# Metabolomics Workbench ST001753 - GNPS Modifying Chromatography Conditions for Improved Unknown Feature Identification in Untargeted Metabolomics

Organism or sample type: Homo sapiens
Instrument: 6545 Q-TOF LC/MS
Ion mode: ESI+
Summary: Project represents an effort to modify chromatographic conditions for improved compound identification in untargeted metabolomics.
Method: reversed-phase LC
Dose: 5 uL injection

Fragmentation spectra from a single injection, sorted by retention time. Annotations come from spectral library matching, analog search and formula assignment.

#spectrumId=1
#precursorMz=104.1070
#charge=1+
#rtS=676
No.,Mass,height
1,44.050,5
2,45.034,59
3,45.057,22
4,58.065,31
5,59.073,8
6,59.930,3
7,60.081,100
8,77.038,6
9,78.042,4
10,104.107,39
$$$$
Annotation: C5H14NO, seen as [M]+. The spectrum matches Choline, C[N+](C)(C)CCO (MSI level 2). Compound class: Organonitrogen compounds.
Fragment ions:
- 44.050 C2H6N+
- 45.034 C2H5O+
- 58.065 C3H8N+ dimethyliminium
- 60.081 C3H10N+ protonated trimethylamine
- 104.107 precursor

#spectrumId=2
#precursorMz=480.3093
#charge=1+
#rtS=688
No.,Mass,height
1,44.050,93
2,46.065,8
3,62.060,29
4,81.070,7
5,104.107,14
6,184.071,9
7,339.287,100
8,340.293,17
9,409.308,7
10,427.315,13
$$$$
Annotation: The ion is C23H47NO7P+. Likely class: Glycerophospholipids. (p = 0.99).
Fragment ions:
- 44.050 C2H6N+
- 46.065 C2H8N+
- 62.060 C2H8NO+
- 81.070 C6H9+
- 104.107 C5H14NO+
- 339.287 C21H39O3+
- 409.308 C21H46O5P+

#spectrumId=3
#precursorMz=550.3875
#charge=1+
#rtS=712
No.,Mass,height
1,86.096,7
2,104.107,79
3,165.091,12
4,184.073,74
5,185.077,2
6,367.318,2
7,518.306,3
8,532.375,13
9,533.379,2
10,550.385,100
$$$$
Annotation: Level 3: LPC 20:1 | C28H56NO7P | [M+H]+.
Fragment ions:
- 86.096 C5H12N+
- 104.107 C5H14NO+
- 165.091 C10H13O2+
- 184.073 C5H15NO4P+
- 532.375 C28H55NO6P+
- 550.385 precursor

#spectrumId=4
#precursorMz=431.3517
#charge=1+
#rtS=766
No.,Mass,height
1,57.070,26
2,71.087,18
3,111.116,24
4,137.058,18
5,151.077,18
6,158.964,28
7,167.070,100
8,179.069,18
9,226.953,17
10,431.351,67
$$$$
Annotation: The ion is C28H47O3+. (p = 0.98).
Fragment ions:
- 57.070 C4H9+
- 111.116 C8H15+
- 167.070 C9H11O3+
- 431.351 precursor

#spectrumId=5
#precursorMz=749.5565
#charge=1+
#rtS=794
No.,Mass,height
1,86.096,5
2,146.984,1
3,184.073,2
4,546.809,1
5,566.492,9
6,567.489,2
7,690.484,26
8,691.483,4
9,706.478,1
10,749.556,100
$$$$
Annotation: [M+Na]+ of SM 36:3;O2, C41H79N2O6P. (p = 0.97).
Fragment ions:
- 86.096 C5H12N+
- 146.984 C4H4O4P+
- 690.484 C38H70NNaO6P+
- 749.556 precursor

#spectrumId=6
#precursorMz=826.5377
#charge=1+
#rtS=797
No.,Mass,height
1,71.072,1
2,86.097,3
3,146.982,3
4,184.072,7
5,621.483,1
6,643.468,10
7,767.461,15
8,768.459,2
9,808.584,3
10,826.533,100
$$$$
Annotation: Ion C46H78NNaO8P+, likely [M+Na]+ of C46H78NO8P; structure open. Likely class: Glycerophospholipids. (p = 0.95).
Fragment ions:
- 86.097 C5H12N+
- 146.982 C2H5NaO4P+
- 184.072 C9H12O4+•
- 767.461 C43H69NaO8P+
- 768.459 C42H68NNaO8P+
- 826.533 precursor

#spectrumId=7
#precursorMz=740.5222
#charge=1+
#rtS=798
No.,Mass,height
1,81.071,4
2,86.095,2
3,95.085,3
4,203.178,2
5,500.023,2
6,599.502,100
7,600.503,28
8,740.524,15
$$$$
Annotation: Lipid: PE 36:4 (C41H74NO8P, [M+H]+).
Fragment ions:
- 599.502 C39H67O4+
- 740.524 precursor

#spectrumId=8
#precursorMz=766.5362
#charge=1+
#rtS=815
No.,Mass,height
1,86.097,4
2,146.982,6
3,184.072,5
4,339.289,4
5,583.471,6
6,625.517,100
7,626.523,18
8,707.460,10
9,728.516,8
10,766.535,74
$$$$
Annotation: The ion is C43H77NO8P+. (p = 1.00).
Fragment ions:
- 625.517 C41H69O4+
- 707.460 C40H68O8P+
- 766.535 precursor

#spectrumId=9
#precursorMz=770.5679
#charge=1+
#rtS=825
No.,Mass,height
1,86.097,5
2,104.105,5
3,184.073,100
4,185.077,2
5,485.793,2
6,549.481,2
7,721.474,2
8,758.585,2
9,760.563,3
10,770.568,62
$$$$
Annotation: The ion is C43H81NO8P+. Likely class: Glycerophospholipids. (p = 1.00).
Fragment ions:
- 86.097 C5H12N+
- 184.073 C5H15NO4P+
- 770.568 precursor

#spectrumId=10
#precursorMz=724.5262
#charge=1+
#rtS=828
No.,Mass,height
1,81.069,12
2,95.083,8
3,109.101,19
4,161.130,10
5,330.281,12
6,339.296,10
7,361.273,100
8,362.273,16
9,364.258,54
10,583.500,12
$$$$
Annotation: The ion is C41H75NO7P+. Likely class: Glycerophospholipids. (p = 1.00).
Fragment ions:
- 81.069 C6H9+
- 109.101 C8H13+
- 361.273 C23H37O3+
- 364.258 C22H36O4+•

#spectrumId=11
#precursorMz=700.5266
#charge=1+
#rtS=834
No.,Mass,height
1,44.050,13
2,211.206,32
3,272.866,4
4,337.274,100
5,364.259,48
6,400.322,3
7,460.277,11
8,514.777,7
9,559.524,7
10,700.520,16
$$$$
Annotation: The ion is C39H75NO7P+. Likely class: Glycerophospholipids. (p = 0.95).
Fragment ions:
- 44.050 C2H6N+
- 211.206 C14H27O+
- 337.274 C21H37O3+
- 364.259 C18H39NO4P+
- 700.520 precursor

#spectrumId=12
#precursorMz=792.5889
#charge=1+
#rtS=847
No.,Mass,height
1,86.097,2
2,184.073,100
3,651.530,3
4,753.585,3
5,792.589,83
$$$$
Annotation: Lipid: PC O-38:6 (C46H82NO7P, [M+H]+). Only the total of carbons and double bonds is known.
Fragment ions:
- 184.073 C5H15NO4P+
- 792.589 precursor

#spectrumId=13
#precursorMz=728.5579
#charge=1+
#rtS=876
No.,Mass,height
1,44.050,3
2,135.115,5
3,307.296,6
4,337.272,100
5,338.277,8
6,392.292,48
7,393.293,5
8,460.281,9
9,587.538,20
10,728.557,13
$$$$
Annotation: Ion C41H79NO7P+, likely [M+H]+ of C41H78NO7P; structure open. Likely class: Glycerophospholipids. (p = 0.97).
Fragment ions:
- 337.272 C21H37O3+
- 392.292 C20H43NO4P+
- 460.281 C23H43NO6P+
- 587.538 C39H71O3+
- 728.557 precursor

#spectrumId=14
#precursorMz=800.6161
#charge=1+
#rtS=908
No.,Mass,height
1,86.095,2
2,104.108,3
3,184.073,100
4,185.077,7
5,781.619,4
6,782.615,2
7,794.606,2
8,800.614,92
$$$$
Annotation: Formula only (level 4): ion C45H87NO8P+; adduct uncertain.
Fragment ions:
- 184.073 C5H15NO4P+
- 800.614 precursor

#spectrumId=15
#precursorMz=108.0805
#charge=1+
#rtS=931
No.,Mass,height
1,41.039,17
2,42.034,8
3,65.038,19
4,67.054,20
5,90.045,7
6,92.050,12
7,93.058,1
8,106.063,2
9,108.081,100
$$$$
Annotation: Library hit: 2,6-Dimethylpyridine; C7H9N; [M+H]+; Cc1cccc(C)n1.
Fragment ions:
- 41.039 C3H5+
- 42.034 C2H4N+
- 65.038 C5H5+
- 67.054 C5H7+
- 92.050 C6H6N+
- 108.081 precursor

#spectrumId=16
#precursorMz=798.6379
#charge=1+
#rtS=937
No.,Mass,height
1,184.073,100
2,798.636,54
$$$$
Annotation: Lipid: PC O-38:3 (C46H88NO7P, [M+H]+).
Fragment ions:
- 184.073 C5H15NO4P+
- 798.636 precursor

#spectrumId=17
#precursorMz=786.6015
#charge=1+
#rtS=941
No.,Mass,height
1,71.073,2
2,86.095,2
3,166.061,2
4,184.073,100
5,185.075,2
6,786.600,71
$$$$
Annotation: [M+H]+ of PC 36:2, C44H84NO8P (rule-based lipid annotation).
Fragment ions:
- 184.073 C5H15NO4P+
- 786.600 precursor

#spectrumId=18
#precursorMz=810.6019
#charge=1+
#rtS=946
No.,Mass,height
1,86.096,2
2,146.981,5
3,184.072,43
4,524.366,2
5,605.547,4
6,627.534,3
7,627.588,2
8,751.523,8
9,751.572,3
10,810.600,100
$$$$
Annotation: The ion is C44H86NNaO8P+. Likely class: Glycerophospholipids. (p = 0.95).
Fragment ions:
- 86.096 C5H12N+
- 146.981 C2H5NaO4P+
- 751.523 C41H77NaO8P+
- 810.600 precursor

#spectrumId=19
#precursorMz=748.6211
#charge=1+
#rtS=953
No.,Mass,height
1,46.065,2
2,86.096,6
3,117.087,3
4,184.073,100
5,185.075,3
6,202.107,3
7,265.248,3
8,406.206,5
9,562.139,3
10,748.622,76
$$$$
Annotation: [M+H]+ of PC O-34:0, C42H86NO7P (rule-based lipid annotation).
Fragment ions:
- 86.096 C5H12N+
- 184.073 C5H15NO4P+
- 748.622 precursor

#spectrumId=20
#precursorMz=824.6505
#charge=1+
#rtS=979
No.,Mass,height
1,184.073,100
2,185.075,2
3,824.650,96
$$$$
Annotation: ether phosphatidylcholine; PC O-40:4; C48H90NO7P; [M+H]+. Sum composition; the individual chains are not resolved.
Fragment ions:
- 184.073 C5H15NO4P+
- 824.650 precursor

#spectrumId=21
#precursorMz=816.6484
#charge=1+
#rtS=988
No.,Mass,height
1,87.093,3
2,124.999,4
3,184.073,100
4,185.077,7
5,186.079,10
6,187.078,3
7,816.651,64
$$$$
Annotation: PC 38:1, C46H90NO8P, [M+H]+; phosphatidylcholine by its class-specific fragments.
Fragment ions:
- 184.073 C5H15NO4P+
- 816.651 precursor

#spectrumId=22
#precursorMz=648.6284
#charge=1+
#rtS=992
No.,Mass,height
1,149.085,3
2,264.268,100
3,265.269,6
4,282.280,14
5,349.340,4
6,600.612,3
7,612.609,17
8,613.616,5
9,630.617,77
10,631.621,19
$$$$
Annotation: Head-group and chain ions give ceramide: Cer 18:1;O2/24:1, C42H81NO3, [M+H]+.
Fragment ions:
- 264.268 C18H34N+
- 282.280 C18H36NO+
- 612.609 C42H78NO+
- 630.617 C42H80NO2+

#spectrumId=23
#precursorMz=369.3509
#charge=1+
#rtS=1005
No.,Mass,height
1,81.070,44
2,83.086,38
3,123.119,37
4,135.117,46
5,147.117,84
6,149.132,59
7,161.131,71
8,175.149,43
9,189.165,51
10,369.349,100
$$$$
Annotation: The ion is C27H45+. (p = 1.00).
Fragment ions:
- 81.070 C6H9+
- 83.086 C6H11+
- 135.117 C10H15+
- 147.117 C11H15+
- 149.132 C11H17+
- 161.131 C12H17+
- 369.349 precursor

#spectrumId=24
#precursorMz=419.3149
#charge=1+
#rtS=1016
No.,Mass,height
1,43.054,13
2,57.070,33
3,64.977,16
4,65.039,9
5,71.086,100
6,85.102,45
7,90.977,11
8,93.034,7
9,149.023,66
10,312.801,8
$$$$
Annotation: Ion C26H43O4+, likely [M+H]+ of C26H42O4; structure open. Likely class: Benzene and substituted derivatives. (p = 0.95).
Structure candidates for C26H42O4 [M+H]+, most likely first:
- Diisononyl phthalate, CC(C)CCCCCCOC(=O)c1ccccc1C(=O)OCCCCCCC(C)C 0.30
- Bis(3,5,5-trimethylhexyl) phthalate, CC(CCOC(=O)c1ccccc1C(=O)OCCC(C)CC(C)(C)C)CC(C)(C)C 0.08
- something else 0.62
Fragment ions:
- 43.054 C3H7+
- 57.070 C4H9+
- 65.039 C5H5+
- 71.086 C5H11+
- 85.102 C6H13+
- 93.034 C6H5O+
- 149.023 C8H5O3+

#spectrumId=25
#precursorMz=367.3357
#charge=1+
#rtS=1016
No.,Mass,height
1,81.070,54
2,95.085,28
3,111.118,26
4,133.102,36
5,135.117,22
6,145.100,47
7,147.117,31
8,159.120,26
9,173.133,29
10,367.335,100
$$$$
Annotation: The ion is C27H43+. Likely class: Steroids and steroid derivatives. (p = 1.00).
Structure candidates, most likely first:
- 22R-hydroxycholesterol (LMST01010086), CC(C)CCC(O)C(C)C1CCC2C3CC=C4CC(O)CCC4(C)C3CCC12C as [M+H-2H2O]+ 0.22
- 4beta-hydroxy-cholesterol (LMST01010014), CC(C)CCCC(C)C1CCC2C3CC=C4C(O)C(O)CCC4(C)C3CCC12C as [M+H-2H2O]+ 0.12
- cholest-5-ene-3beta,24-diol, CC(C)C(O)CCC(C)C1CCC2C3CC=C4CC(O)CCC4(C)C3CCC12C as [M+H-2H2O]+ 0.10
- CC(C)CCCC(C)C1CCC2C3C=CC4=CC=CCC4(C)C3CCC12C as [M+H]+ 0.07
- 20S-Hydroxycholesterol, CC(C)CCCC(C)(O)C1CCC2C3CC=C4CC(O)CCC4(C)C3CCC21C as [M+H-2H2O]+ 0.06
- something else 0.43
Fragment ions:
- 81.070 C6H9+
- 95.085 C7H11+
- 133.102 C10H13+
- 135.117 C10H15+
- 145.100 C11H13+
- 147.117 C11H15+
- 173.133 C13H17+
- 367.335 precursor

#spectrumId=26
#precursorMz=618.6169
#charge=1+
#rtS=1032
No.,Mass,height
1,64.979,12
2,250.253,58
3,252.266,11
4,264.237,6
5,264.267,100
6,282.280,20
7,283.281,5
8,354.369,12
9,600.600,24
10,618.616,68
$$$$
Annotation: Cer 41:1;O2, C41H81NO3, [M+H-H2O]+; ceramide by its class-specific fragments. Sum composition; the individual chains are not resolved.
Fragment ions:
- 250.253 C17H32N+
- 264.267 C18H34N+
- 618.616 precursor

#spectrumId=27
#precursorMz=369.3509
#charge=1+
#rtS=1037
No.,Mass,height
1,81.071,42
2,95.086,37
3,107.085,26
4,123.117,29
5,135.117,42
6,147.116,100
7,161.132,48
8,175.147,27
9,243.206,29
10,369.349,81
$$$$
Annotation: The ion is C27H45+. Likely class: Steroids and steroid derivatives. (p = 1.00).
Fragment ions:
- 81.071 C6H9+
- 95.086 C7H11+
- 107.085 C8H11+
- 123.117 C9H15+
- 135.117 C10H15+
- 147.116 C11H15+
- 161.132 C12H17+
- 369.349 precursor

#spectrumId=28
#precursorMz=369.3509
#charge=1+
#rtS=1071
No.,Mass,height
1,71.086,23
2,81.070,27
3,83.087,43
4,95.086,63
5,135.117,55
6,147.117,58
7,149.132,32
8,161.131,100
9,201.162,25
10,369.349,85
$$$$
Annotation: The ion is C27H45+. Likely class: Steroids and steroid derivatives. (p = 1.00).
Structure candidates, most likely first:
- Cholesterol, CC(C)CCCC(C)C1CCC2C3CC=C4CC(O)CCC4(C)C3CCC12C as [M+H-H2O]+ 0.26
- CC(C)CCCC(C)C1CCC2C3C(O)CC4=CCCCC4(C)C3CCC12C as [M+H-H2O]+ 0.10
- CC(C)=CCCC(C)C1CCC2C3CC=C4CCCCC4(C)C3CCC12C as [M+H]+ 0.07
- CC(C)CCCC(C)C1CCC2C3CC(O)C45CC4CCC5(C)C3CCC12C as [M+H-H2O]+ 0.05
- something else 0.52
Fragment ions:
- 71.086 C5H11+
- 81.070 C6H9+
- 95.086 C7H11+
- 135.117 C10H15+
- 147.117 C11H15+
- 149.132 C11H17+
- 161.131 C12H17+
- 369.349 precursor

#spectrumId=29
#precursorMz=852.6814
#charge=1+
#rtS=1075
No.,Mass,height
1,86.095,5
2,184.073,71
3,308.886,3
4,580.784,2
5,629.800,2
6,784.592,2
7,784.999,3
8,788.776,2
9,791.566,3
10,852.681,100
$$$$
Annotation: Level 3: PC O-42:4 | C50H94NO7P | [M+H]+.
Fragment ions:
- 184.073 C5H15NO4P+
- 852.681 precursor
